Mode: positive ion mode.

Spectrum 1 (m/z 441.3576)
109.102 100 C8H13+
123.117 77
95.086 62 C7H11+
81.071 33 C6H9+
83.086 33 C6H11+
121.102 29
137.133 27 C10H17+
373.311 24 C25H41O2+ loss of CH8O3
135.117 23
97.102 23 C7H13+
363.326 22
107.086 21 C8H11+
111.117 19 C8H15+
151.148 19 C11H19+
C26H49O5+; most likely C26H48O5 as [M+H]+. No structure assigned. Confidence 0.78. Elutes at 11.2 min.

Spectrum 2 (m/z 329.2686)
123.117 100
109.102 91 C8H13+
95.086 58 C7H11+
137.133 48 C10H17+
81.071 27 C6H9+
279.232 23 C18H31O2+ loss of CH6O2
219.211 19 C16H27+
247.206 19 C17H27O+ loss of C2H10O3
229.195 18 C17H25+
269.248 16 C17H33O2+ loss of C2H4O2
237.221 13 C16H29O+ loss of C3H8O3
83.086 11 C6H11+
169.122 11 C10H17O2+
135.117 10
C19H37O4+; most likely C19H36O4 as [M+H]+. No structure assigned. Confidence 0.87. Elutes at 11.1 min.

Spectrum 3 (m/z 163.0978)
122.072 100 C6H8N3+ loss of C2H3N
163.098 84 precursor
136.087 50 C7H10N3+ loss of HCN
82.053 40
123.079 34
81.045 33 C4H5N2+ loss of C4H6N2
97.077 17 C5H9N2+ loss of C3H2N2
140.082 14
95.061 11 C5H7N2+ loss of C3H4N2
121.077 4 C7H9N2+ loss of CH2N2
107.086 3
121.101 2
98.072 2
120.056 2
The ion is C8H11N4+. Confidence 1.00. Elutes at 11.4 min.

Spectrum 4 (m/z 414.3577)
109.102 100 C8H13+
95.086 60 C7H11+
123.117 45
365.305 43
347.295 35 C23H39O2+ loss of CH9NO2
81.071 29 C6H9+
121.102 26
135.117 26
137.133 23 C10H17+
107.086 22 C8H11+
149.133 21 C11H17+
151.148 17 C11H19+
83.086 16 C6H11+
163.148 15 C12H19+
C24H48NO4+; most likely C24H44O4 as [M+NH4]+. No structure assigned. Confidence 0.95. Elutes at 11.1 min.

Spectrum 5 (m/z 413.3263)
109.102 100 C8H13+
95.086 85 C7H11+
123.117 61
81.071 47 C6H9+
121.102 38
83.086 34 C6H11+
135.117 30
137.133 28 C10H17+
107.086 26 C8H11+
151.148 26 C11H19+
149.133 24 C11H17+
97.102 23 C7H13+
335.294 20
345.279 19
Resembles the [M+H]+ spectrum of MG 18:2 (m/z 355.2843); the precursor differs by +C3H6O. Formula C24H44O5, [M+H]+. The scaffold is a hypothesis. Elutes at 11.1 min.

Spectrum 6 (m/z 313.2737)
109.102 100 C8H13+
95.086 100 C7H11+
97.102 79 C7H13+
123.117 77
81.071 76 C6H9+
83.086 73 C6H11+
111.117 41 C8H15+
299.259 32 C18H35O3+ loss of CH2
149.133 28 C11H17+
135.117 27
121.102 26
245.227 25 C18H29+ loss of CH8O3
137.133 25 C10H17+
263.238 24 C18H31O+ loss of CH6O2
The ion is C19H37O3+. Class: Fatty Acyls. Confidence 1.00. Elutes at 11.2 min.

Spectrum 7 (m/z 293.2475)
95.086 100 C7H11+
109.102 78 C8H13+
81.071 64 C6H9+
123.117 53
293.247 30 precursor
121.101 22
107.086 19 C8H11+
137.133 18 C10H17+
83.086 17 C6H11+
123.081 14
149.133 13 C11H17+
135.117 11
147.117 11 C11H15+
133.101 10
The ion is C19H33O2+. Class: Fatty Acyls. Confidence 1.00. Elutes at 11.4 min.

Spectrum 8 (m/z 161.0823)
161.082 100 precursor
121.064 75 C6H7N3+•
120.056 74 C6H6N3+ loss of C2H3N
93.045 22 C5H5N2+ loss of C3H4N2
138.066 17
79.030 17 C4H3N2+ loss of C4H6N2
134.072 12 C7H8N3+ loss of HCN
119.061 5 C7H7N2+ loss of CH2N2
119.086 4
96.045 3
107.061 3 C6H7N2+ loss of C2H2N2
95.061 3 C5H7N2+ loss of C3H2N2
105.070 3
111.056 3
The ion is C8H9N4+. Confidence 1.00. Elutes at 11.3 min.

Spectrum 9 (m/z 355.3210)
109.102 100 C8H13+
123.117 90
95.086 81 C7H11+
97.102 57 C7H13+
83.086 56 C6H11+
81.071 48 C6H9+
111.117 39 C8H15+
137.133 33 C10H17+
121.102 26
151.148 23 C11H19+
135.117 20
107.086 20 C8H11+
163.148 19 C12H19+
177.164 19 C13H21+
Level 3: related to the [M+H]+ ion of Lactobacillic acid, CCCCCCC1CC1CCCCCCCCCC(=O)O, with +C3H6O (+58.0419 Da). Likely C22H42O3, observed as [M+H]+. The link is tentative. Elutes at 11.4 min.

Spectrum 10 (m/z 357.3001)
109.102 100 C8H13+
95.086 96 C7H11+
123.117 75
81.071 67 C6H9+
137.133 27 C10H17+
307.263 23 C20H35O2+ loss of CH6O2
83.086 22 C6H11+
97.102 21 C7H13+
297.279 20 C19H37O2+ loss of C2H4O2
293.248 18 C19H33O2+ loss of C2H8O2
163.148 17 C12H19+
149.133 17 C11H17+
247.242 16 C18H31+
121.102 16
C21H41O4+; most likely C21H40O4 as [M+H]+. No structure assigned. Confidence 0.96. Elutes at 11.4 min.

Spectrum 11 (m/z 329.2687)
95.086 100 C7H11+
315.253 92 C18H35O4+ loss of CH2
81.071 84 C6H9+
109.102 80 C8H13+
219.211 61 C16H27+
237.221 56 C16H29O+ loss of C3H8O3
123.117 55
135.117 52
121.102 49
83.086 37 C6H11+
97.102 36 C7H13+
149.133 34 C11H17+
107.086 33 C8H11+
265.216 32 C17H29O2+ loss of C2H8O2
C19H37O4+; most likely C19H36O4 as [M+H]+. No structure assigned. Confidence 0.88. Elutes at 11.3 min.

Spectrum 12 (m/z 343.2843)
95.086 100 C7H11+
109.102 78 C8H13+
81.071 73 C6H9+
123.117 58
279.232 31 C18H31O2+ loss of C2H8O2
121.102 26
261.222 22
135.117 21
137.133 20 C10H17+
149.133 20 C11H17+
251.237 19
293.249 19
83.086 19 C6H11+
97.102 18 C7H13+
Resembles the [M+H]+ spectrum of FA 18:2 ethyl ester (m/z 309.2788); the precursor differs by +H2O2. Likely C20H38O4, observed as [M+H]+. The link is tentative. Elutes at 11.4 min.

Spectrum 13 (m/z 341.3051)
109.102 100 C8H13+
95.086 89 C7H11+
123.117 76
81.071 52 C6H9+
97.102 51 C7H13+
83.086 48 C6H11+
111.117 34 C8H15+
137.133 32 C10H17+
121.101 24
135.117 22
149.133 21 C11H17+
163.149 19 C12H19+
107.086 19 C8H11+
291.233 15
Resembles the [M+H]+ spectrum of Methyl 12-hydroxyoctadecanoate (CCCCCCC(O)CCCCCCCCCCC(=O)OC, m/z 315.2894); the precursor differs by +C2H2. Ion C21H41O3+, neutral C21H40O3. The formula is firmer than the structure. Elutes at 11.4 min.

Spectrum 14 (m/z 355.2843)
291.232 100 C19H31O2+ loss of C2H8O2
109.102 99 C8H13+
95.086 94 C7H11+
121.101 71
123.117 67
305.248 54 C20H33O2+ loss of CH6O2
107.086 53 C8H11+
135.117 52
83.086 48 C6H11+
81.070 47 C6H9+
149.133 44 C11H17+
163.148 39 C12H19+
97.102 38 C7H13+
137.133 38 C10H17+
C21H39O4+; most likely C21H38O4 as [M+H]+. No structure assigned. Confidence 0.75. Elutes at 11.2 min.

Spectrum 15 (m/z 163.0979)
122.072 100 C6H8N3+ loss of C2H3N
163.098 80 precursor
136.087 46 C7H10N3+ loss of HCN
82.053 37
123.079 32
81.045 32 C4H5N2+ loss of C4H6N2
97.077 18 C5H9N2+ loss of C3H2N2
140.082 15
95.061 10 C5H7N2+ loss of C3H4N2
121.101 4
121.076 4
107.086 3
98.072 2
93.071 2
The ion is C8H11N4+. Confidence 1.00. Elutes at 11.2 min.

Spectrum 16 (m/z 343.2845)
109.102 100 C8H13+
95.086 97 C7H11+
123.117 67
81.071 62 C6H9+
293.247 26
137.133 25 C10H17+
83.086 21 C6H11+
149.133 20 C11H17+
243.211 18 C18H27+
279.232 18 C18H31O2+ loss of C2H8O2
107.086 17 C8H11+
135.117 17
97.102 17 C7H13+
261.221 16 C18H29O+ loss of C2H10O3
C20H39O4+; most likely C20H38O4 as [M+H]+. No structure assigned. Class: Fatty Acyls. Confidence 0.76. Elutes at 11.3 min.

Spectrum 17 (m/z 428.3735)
109.102 100 C8H13+
123.117 69
351.326 68 C23H43O2+ loss of C2H7NO2
361.311 58 C24H41O2+ loss of CH9NO2
95.086 53 C7H11+
379.321 52 C24H43O3+ loss of CH7NO
151.148 47 C11H19+
149.133 38 C11H17+
137.133 28 C10H17+
121.101 28
135.117 27
191.180 25 C14H23+
81.071 23 C6H9+
97.102 22 C7H13+
The ion is C25H50NO4+. Confidence 1.00. Elutes at 11.1 min.

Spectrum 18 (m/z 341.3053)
123.117 100
109.102 95 C8H13+
95.086 93 C7H11+
83.086 59 C6H11+
97.102 57 C7H13+
81.071 57 C6H9+
137.133 43 C10H17+
111.117 43 C8H15+
163.148 25 C12H19+
121.101 25
149.133 24 C11H17+
177.164 22 C13H21+
107.086 21 C8H11+
125.133 20 C9H17+
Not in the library, but it fragments like Methyl 12-hydroxyoctadecanoate (CCCCCCC(O)CCCCCCCCCCC(=O)OC) offset by +26.0157 = +C2H2. That gives C21H40O3 ([M+H]+). Likely change: C2H2 more (two carbons and a double bond). The scaffold is a hypothesis. Elutes at 11.3 min.

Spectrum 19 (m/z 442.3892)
109.102 100 C8H13+
123.117 91
95.086 74 C7H11+
83.086 44 C6H11+
81.071 42 C6H9+
149.133 41 C11H17+
375.326 38 C25H43O2+ loss of CH9NO2
137.133 36 C10H17+
121.102 35
151.148 32 C11H19+
107.086 30 C8H11+
135.117 27
97.102 22 C7H13+
393.337 22 C25H45O3+ loss of CH7NO
The ion is C26H52NO4+. Confidence 0.94. Elutes at 11.2 min.

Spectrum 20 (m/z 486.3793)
109.102 100 C8H13+
123.117 67
95.086 66 C7H11+
81.070 41 C6H9+
123.081 39
121.102 35
109.065 29 C7H9O+
83.086 28 C6H11+
107.086 28 C8H11+
137.133 27 C10H17+
97.066 21 C6H9O+
135.117 20
419.308 19
149.133 19 C11H17+
C27H52NO6+; most likely C27H48O6 as [M+NH4]+. No structure assigned. Confidence 0.92. Elutes at 11.1 min.

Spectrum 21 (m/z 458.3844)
109.102 100 C8H13+
123.117 81
95.086 50 C7H11+
373.310 43 C25H41O2+ loss of CH11NO3
363.326 41 C24H43O2+ loss of C2H9NO3
137.133 30 C10H17+
391.321 30 C25H43O3+ loss of CH9NO2
151.148 29 C11H19+
83.086 28 C6H11+
81.071 27 C6H9+
409.332 25 C25H45O4+ loss of CH7NO
97.102 24 C7H13+
121.102 23
111.117 19 C8H15+
The ion is C26H52NO5+. Confidence 1.00. Elutes at 11.2 min.

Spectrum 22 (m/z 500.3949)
109.102 100 C8H13+
95.086 86 C7H11+
123.117 73
373.311 64 C25H41O2+
401.305 57
433.327 53
121.101 50
81.071 44 C6H9+
405.335 43
107.086 42 C8H11+
123.081 39
135.117 36
161.132 33 C12H17+
391.321 31 C25H43O3+
C28H54NO6+; most likely C28H50O6 as [M+NH4]+. No structure assigned. Confidence 0.97. Elutes at 11.1 min.

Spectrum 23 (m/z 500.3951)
123.081 100
109.102 82 C8H13+
123.117 75
95.086 69 C7H11+
113.060 44 C6H9O2+
241.144 44 C13H21O4+
107.086 40 C8H11+
121.102 38
423.345 38
81.071 37 C6H9+
83.086 33 C6H11+
137.132 32 C10H17+
135.117 27
111.081 26 C7H11O+
C28H54NO6+; most likely C28H50O6 as [M+NH4]+. No structure assigned. Confidence 0.96. Elutes at 11.2 min.

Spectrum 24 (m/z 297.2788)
97.102 100 C7H13+
83.086 92 C6H11+
95.086 83 C7H11+
109.102 79 C8H13+
121.101 72
135.117 67
111.081 67 C7H11O+
81.071 63 C6H9+
107.086 56 C8H11+
123.117 54
163.148 53 C12H19+
125.097 43
149.133 42 C11H17+
139.112 41 C9H15O+
The ion is C19H37O2+. Class: Fatty Acyls. Confidence 1.00. Elutes at 11.3 min.

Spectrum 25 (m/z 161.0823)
161.082 100 precursor
120.056 73 C6H6N3+ loss of C2H3N
121.064 72 C6H7N3+•
93.045 22 C5H5N2+ loss of C3H4N2
79.030 19 C4H3N2+ loss of C4H6N2
138.066 15
134.072 13 C7H8N3+ loss of HCN
107.061 4 C6H7N2+ loss of C2H2N2
96.045 4
119.061 4 C7H7N2+ loss of CH2N2
119.086 4
95.061 3 C5H7N2+ loss of C3H2N2
105.070 3
108.056 3
The ion is C8H9N4+. Confidence 1.00. Elutes at 11.4 min.

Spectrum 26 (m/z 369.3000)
95.086 100 C7H11+
109.102 95 C8H13+
121.102 63
305.249 61
149.133 56 C11H17+
81.071 55 C6H9+
123.117 52
107.086 51 C8H11+
135.117 47
83.086 45 C6H11+
97.102 38 C7H13+
163.148 37 C12H19+
137.133 34 C10H17+
93.070 33 C7H9+
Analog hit: FA 18:1;O2 | [M+H]+ | delta +54.0470 | +C4H6. Formula C22H40O4, [M+H]+. The scaffold is a hypothesis. Elutes at 11.4 min.

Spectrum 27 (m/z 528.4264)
123.117 100
109.102 88 C8H13+
433.367 87
451.379 67 C28H51O4+ loss of C2H7NO2
95.086 59 C7H11+
401.341 58
419.352 55 C27H47O3+
461.363 54 C29H49O4+ loss of CH9NO2
83.086 41 C6H11+
121.102 41
107.086 40 C8H11+
81.071 39 C6H9+
373.348 38
135.117 37
C30H58NO6+; most likely C30H54O6 as [M+NH4]+. No structure assigned. Confidence 0.99. Elutes at 11.4 min.

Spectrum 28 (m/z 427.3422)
109.102 100 C8H13+
95.086 86 C7H11+
123.117 77
81.071 46 C6H9+
121.102 44
107.086 40 C8H11+
83.086 33 C6H11+
149.133 33 C11H17+
135.117 31
137.133 29 C10H17+
97.102 28 C7H13+
345.279 24 C23H37O2+ loss of C2H10O3
123.081 24
163.149 20 C12H19+
C25H47O5+; most likely C25H46O5 as [M+H]+. No structure assigned. Confidence 0.85. Elutes at 11.3 min.

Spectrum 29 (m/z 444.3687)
109.102 100 C8H13+
123.117 79
95.086 75 C7H11+
137.133 45 C10H17+
345.279 38 C23H37O2+ loss of C2H13NO3
121.102 36
81.071 35 C6H9+
377.305 34
395.316 32 C24H43O4+ loss of CH7NO
83.086 31 C6H11+
97.102 31 C7H13+
151.148 30 C11H19+
149.132 30 C11H17+
107.086 30 C8H11+
The ion is C25H50NO5+. Class: Fatty Acyls. Confidence 1.00. Elutes at 11.1 min.

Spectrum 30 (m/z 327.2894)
109.102 100 C8H13+
95.086 81 C7H11+
123.117 63
81.071 51 C6H9+
97.102 46 C7H13+
83.086 44 C6H11+
137.133 36 C10H17+
149.133 31 C11H17+
111.117 30 C8H15+
163.148 28 C12H19+
107.086 22 C8H11+
277.253 20 C19H33O+ loss of CH6O2
135.117 20
121.102 19
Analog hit: FA 16:1 methyl ester | [M+H]+ | delta +58.0419 | +C3H6O. So [M+H]+ of C20H38O3. The scaffold is a hypothesis. Elutes at 11.2 min.

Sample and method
Source given for the study: environmental samples
Acquired on: Q Exactive
Setting: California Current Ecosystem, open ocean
Material: seawater dissolved organic matter
Extract: solid-phase extraction, PPL cartridge
Project: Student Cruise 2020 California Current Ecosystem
